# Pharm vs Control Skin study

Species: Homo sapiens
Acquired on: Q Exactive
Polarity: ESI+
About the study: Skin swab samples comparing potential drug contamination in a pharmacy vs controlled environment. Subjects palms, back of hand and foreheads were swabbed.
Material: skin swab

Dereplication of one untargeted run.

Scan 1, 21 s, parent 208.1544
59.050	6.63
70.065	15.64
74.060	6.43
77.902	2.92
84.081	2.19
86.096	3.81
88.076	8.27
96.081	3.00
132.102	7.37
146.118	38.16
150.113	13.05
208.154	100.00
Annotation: The ion is C9H22NO4+. Confidence 1.00.
Fragment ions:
208.154: precursor
150.113: C6H16NO3+
146.118: C7H16NO2+
132.102: C6H14NO2+
96.081: C6H10N+
88.076: C4H10NO+
86.096: C5H12N+
84.081: C5H10N+
74.060: C3H8NO+
70.065: C4H8N+
59.050: C3H7O+

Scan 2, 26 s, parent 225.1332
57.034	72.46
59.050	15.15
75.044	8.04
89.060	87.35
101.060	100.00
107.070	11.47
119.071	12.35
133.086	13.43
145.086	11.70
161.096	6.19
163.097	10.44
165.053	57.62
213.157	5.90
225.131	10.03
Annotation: C9H21O6+; most likely C9H20O6 as [M+H]+. No structure assigned. Confidence 0.99.
Structure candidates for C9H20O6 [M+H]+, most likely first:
3-[2-[2-(2-hydroxyethoxy)ethoxy]ethoxy]propane-1,2-diol, OCCOCCOCCOCC(O)CO (0.10)
OCCOCCOCC(O)COCCO (0.10)
2-[2,3-bis(2-hydroxyethoxy)propoxy]ethanol, OCCOCC(COCCO)OCCO (0.04)
none of these (0.76)
Fragment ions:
163.097: C7H15O4+
145.086: C7H13O3+
133.086: C6H13O3+
119.071: C5H11O3+
107.070: C4H11O3+
101.060: C5H9O2+
89.060: C4H9O2+
75.044: C3H7O2+
59.050: C3H7O+
57.034: C3H5O+

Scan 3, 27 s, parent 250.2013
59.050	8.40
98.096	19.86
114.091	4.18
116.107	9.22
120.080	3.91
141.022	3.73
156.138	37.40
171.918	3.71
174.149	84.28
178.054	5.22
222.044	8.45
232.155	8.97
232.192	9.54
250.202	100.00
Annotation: C12H28NO4+; most likely C12H27NO4 as [M+H]+. No structure assigned. Confidence 0.96.
Fragment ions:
250.202: precursor
232.192: C12H26NO3+
174.149: C9H20NO2+
156.138: C9H18NO+
120.080: C8H10N+
116.107: C6H14NO+
114.091: C6H12NO+
98.096: C6H12N+
59.050: C3H7O+

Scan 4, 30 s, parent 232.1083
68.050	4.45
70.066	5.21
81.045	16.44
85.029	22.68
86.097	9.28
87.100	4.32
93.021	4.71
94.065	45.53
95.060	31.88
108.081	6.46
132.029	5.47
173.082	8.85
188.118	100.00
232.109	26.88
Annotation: The ion is C12H14N3O2+. Confidence 0.98.
Fragment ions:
232.109: precursor
188.118: C11H14N3+
108.081: C7H10N+
95.060: C5H7N2+
94.065: C6H8N+
85.029: C4H5O2+
81.045: C4H5N2+
70.066: C4H8N+
68.050: C4H6N+

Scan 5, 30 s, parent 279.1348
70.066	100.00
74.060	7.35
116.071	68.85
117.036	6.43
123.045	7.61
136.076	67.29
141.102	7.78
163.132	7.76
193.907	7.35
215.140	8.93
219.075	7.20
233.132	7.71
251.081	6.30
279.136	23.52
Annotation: C14H19N2O4+; most likely C14H18N2O4 as [M+H]+. No structure assigned. Confidence 0.96.
Structure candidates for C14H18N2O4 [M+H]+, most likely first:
tyrosyl-proline, NC(Cc1ccc(O)cc1)C(=O)N1CCCC1C(=O)O (0.30)
prolyltyrosine, O=C(O)C(Cc1ccc(O)cc1)NC(=O)C1CCCN1 (0.12)
none of these (0.58)
Fragment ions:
279.136: precursor
141.102: C7H13N2O+
136.076: C8H10NO+
123.045: C7H7O2+
116.071: C5H10NO2+
74.060: C3H8NO+
70.066: C4H8N+

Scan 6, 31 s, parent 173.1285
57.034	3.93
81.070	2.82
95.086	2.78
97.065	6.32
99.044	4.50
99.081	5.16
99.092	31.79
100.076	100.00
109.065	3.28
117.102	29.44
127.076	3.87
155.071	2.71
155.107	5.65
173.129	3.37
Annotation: The ion is C8H17N2O2+. Confidence 1.00.
Fragment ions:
173.129: precursor
117.102: C5H13N2O+
100.076: C5H10NO+
99.092: C5H11N2+
99.081: C6H11O+
99.044: C5H7O2+
97.065: C6H9O+

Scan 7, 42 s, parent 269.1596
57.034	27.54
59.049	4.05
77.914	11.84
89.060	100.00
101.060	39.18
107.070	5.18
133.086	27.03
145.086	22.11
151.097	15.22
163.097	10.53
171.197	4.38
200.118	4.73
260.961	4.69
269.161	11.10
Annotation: C11H25O7+; most likely C11H24O7 as [M+H]+. No structure assigned. Class: Glycerolipids. Confidence 0.96.
Structure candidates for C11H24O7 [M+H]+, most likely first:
1,3-bis[2-(2-hydroxyethoxy)ethoxy]propan-2-ol, OCCOCCOCC(O)COCCOCCO (0.15)
OCCOCCOCCOCC(O)COCCO (in silico) (0.08)
OCCOCCOCCOCCOCC(O)CO (0.08)
2-[2-[1,3-bis(2-hydroxyethoxy)propan-2-yloxy]ethoxy]ethanol, OCCOCCOC(COCCO)COCCO (0.04)
none of these (0.65)
Fragment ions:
269.161: precursor
163.097: C7H15O4+
151.097: C6H15O4+
145.086: C7H13O3+
133.086: C6H13O3+
107.070: C4H11O3+
101.060: C5H9O2+
89.060: C4H9O2+
59.049: C3H7O+
57.034: C3H5O+

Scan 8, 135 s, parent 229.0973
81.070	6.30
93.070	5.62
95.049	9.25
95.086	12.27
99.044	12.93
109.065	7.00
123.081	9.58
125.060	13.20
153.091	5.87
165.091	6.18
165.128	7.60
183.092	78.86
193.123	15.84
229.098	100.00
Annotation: Tentative composition C13H13N2O2+. Confidence 0.87.
Fragment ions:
229.098: precursor
183.092: C12H11N2+
125.060: C7H9O2+
109.065: C7H9O+
99.044: C5H7O2+
95.049: C6H7O+
93.070: C7H9+
81.070: C6H9+

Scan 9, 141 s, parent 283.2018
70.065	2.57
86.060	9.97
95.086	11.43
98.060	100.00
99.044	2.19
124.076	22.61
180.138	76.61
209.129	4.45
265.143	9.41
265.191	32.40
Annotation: C15H27N2O3+; most likely C15H26N2O3 as [M+H]+. No structure assigned. Confidence 0.78.
Fragment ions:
265.191: C15H25N2O2+
209.129: C11H17N2O2+
180.138: C11H18NO+
124.076: C7H10NO+
98.060: C5H8NO+
95.086: C7H11+
86.060: C4H8NO+

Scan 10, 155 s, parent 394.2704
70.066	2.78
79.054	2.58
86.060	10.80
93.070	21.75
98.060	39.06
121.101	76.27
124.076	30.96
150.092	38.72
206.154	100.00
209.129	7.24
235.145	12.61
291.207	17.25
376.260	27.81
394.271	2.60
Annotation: Tentative composition C21H36N3O4+. Confidence 0.80.
Fragment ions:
394.271: precursor
376.260: C21H34N3O3+
291.207: C17H27N2O2+
235.145: C13H19N2O2+
209.129: C11H17N2O2+
206.154: C13H20NO+
150.092: C9H12NO+
124.076: C7H10NO+
121.101: C9H13+
98.060: C5H8NO+
93.070: C7H9+
86.060: C4H8NO+

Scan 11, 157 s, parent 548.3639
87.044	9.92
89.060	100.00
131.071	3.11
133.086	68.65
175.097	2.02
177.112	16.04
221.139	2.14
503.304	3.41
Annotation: C24H54NO12+; most likely C24H50O12 as [M+NH4]+. No structure assigned. Class: Organooxygen compounds. Confidence 0.95.
Structure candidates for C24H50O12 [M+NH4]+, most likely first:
CCOCCOCCOCCOCCOCCOCCOCCOCCOCCOCCOCCO (in silico) (0.13)
none of these (0.87)
Fragment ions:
177.112: C8H17O4+
133.086: C6H13O3+
89.060: C4H9O2+
87.044: C4H7O2+

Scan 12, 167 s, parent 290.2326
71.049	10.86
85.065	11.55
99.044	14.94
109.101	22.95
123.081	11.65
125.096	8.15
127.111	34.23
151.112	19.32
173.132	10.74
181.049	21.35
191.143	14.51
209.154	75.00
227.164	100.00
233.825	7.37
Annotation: Tentative composition C15H32NO4+. Confidence 0.85.
Fragment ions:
227.164: C13H23O3+
209.154: C13H21O2+
191.143: C13H19O+
173.132: C13H17+
151.112: C10H15O+
127.111: C8H15O+
125.096: C8H13O+
123.081: C8H11O+
109.101: C8H13+
99.044: C5H7O2+
85.065: C5H9O+
71.049: C4H7O+

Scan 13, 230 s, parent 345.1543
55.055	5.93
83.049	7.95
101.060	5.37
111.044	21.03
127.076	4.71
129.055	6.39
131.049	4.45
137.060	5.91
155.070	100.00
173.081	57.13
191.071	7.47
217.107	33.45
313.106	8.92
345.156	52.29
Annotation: The ion is C16H25O8+. Confidence 0.99.
Fragment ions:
345.156: precursor
217.107: C10H17O5+
173.081: C8H13O4+
155.070: C8H11O3+
137.060: C8H9O2+
131.049: C9H7O+
129.055: C6H9O3+
127.076: C7H11O2+
111.044: C6H7O2+
101.060: C5H9O2+
83.049: C5H7O+
55.055: C4H7+

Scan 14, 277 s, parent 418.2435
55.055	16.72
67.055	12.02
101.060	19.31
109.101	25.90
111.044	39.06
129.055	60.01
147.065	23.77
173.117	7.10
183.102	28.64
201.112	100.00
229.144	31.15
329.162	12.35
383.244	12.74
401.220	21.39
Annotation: The ion is C20H36NO8+. Confidence 1.00.
Fragment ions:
229.144: C12H21O4+
201.112: C10H17O4+
183.102: C10H15O3+
173.117: C9H17O3+
147.065: C6H11O4+
129.055: C6H9O3+
111.044: C6H7O2+
109.101: C8H13+
101.060: C5H9O2+
67.055: C5H7+
55.055: C4H7+

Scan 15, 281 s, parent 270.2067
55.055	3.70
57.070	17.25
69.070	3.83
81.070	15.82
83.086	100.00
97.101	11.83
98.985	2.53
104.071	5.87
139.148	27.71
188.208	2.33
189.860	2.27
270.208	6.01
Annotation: The ion is C15H28NO3+. Class: Carboxylic acids and derivatives. Confidence 1.00.
Fragment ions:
270.208: precursor
139.148: C10H19+
104.071: C4H10NO2+
97.101: C7H13+
83.086: C6H11+
81.070: C6H9+
57.070: C4H9+

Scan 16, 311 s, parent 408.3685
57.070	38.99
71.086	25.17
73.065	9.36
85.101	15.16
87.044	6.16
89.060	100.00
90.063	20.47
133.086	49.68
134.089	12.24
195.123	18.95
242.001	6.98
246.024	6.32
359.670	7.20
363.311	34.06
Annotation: C22H50NO5+; most likely C22H46O5 as [M+NH4]+. No structure assigned. Confidence 0.95.
Structure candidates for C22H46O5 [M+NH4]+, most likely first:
2-[2-[2-(2-tetradecoxyethoxy)ethoxy]ethoxy]ethanol, CCCCCCCCCCCCCCOCCOCCOCCOCCO (0.53)
none of these (0.47)
Fragment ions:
363.311: C20H43O5+
195.123: C8H19O5+
87.044: C4H7O2+
85.101: C6H13+
73.065: C4H9O+
71.086: C5H11+
57.070: C4H9+

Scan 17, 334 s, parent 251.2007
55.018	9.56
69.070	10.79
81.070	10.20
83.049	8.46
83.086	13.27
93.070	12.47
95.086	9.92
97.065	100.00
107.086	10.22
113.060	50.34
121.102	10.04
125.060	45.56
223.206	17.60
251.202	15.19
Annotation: The ion is C16H27O2+. Confidence 1.00.
Fragment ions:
251.202: precursor
223.206: C15H27O+
125.060: C7H9O2+
121.102: C9H13+
113.060: C6H9O2+
107.086: C8H11+
97.065: C6H9O+
95.086: C7H11+
93.070: C7H9+
83.086: C6H11+
83.049: C5H7O+
81.070: C6H9+
69.070: C5H9+
55.018: C3H3O+

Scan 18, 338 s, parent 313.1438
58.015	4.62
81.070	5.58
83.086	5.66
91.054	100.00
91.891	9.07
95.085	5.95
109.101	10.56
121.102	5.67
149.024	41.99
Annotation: [M+H]+ of C19H20O4: Benzyl butyl phthalate, CCCCOC(=O)c1ccccc1C(=O)OCc1ccccc1, or an isomer much like it. Confidence 0.92.
Structure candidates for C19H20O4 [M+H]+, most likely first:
Benzyl butyl phthalate, CCCCOC(=O)c1ccccc1C(=O)OCc1ccccc1 (0.92)
none of these (0.08)
Fragment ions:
149.024: C8H5O3+
121.102: C9H13+
109.101: C8H13+
95.085: C7H11+
91.054: C7H7+
83.086: C6H11+
81.070: C6H9+

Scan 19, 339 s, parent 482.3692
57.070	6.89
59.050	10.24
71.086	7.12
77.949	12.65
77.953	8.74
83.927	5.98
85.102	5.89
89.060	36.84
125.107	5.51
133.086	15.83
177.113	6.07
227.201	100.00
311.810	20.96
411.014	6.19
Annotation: C24H52NO8+; most likely C24H48O8 as [M+NH4]+. No structure assigned. Confidence 0.94.
Structure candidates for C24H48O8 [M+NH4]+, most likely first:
CCCCCCCCCCCC(=O)OCCOCCOCCOCCOCCOCCO (0.52)
none of these (0.48)
Fragment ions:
227.201: C14H27O2+
177.113: C8H17O4+
133.086: C6H13O3+
89.060: C4H9O2+
85.102: C6H13+
71.086: C5H11+
59.050: C3H7O+
57.070: C4H9+

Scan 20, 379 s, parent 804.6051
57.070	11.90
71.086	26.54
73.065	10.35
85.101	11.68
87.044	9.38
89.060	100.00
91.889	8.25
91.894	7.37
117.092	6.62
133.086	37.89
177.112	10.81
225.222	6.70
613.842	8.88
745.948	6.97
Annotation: C40H86NO14+; most likely C40H82O14 as [M+NH4]+. No structure assigned. Confidence 0.93.
Structure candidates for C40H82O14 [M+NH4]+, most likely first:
CCCCCCCCCCCCCCOCCOCCOCCOCCOCCOCCOCCOCCOCCOCCOCCOCCOCCO (0.51)
none of these (0.49)
Fragment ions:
225.222: C15H29O+
177.112: C8H17O4+
133.086: C6H13O3+
117.092: C6H13O2+
89.060: C4H9O2+
87.044: C4H7O2+
85.101: C6H13+
73.065: C4H9O+
71.086: C5H11+
57.070: C4H9+
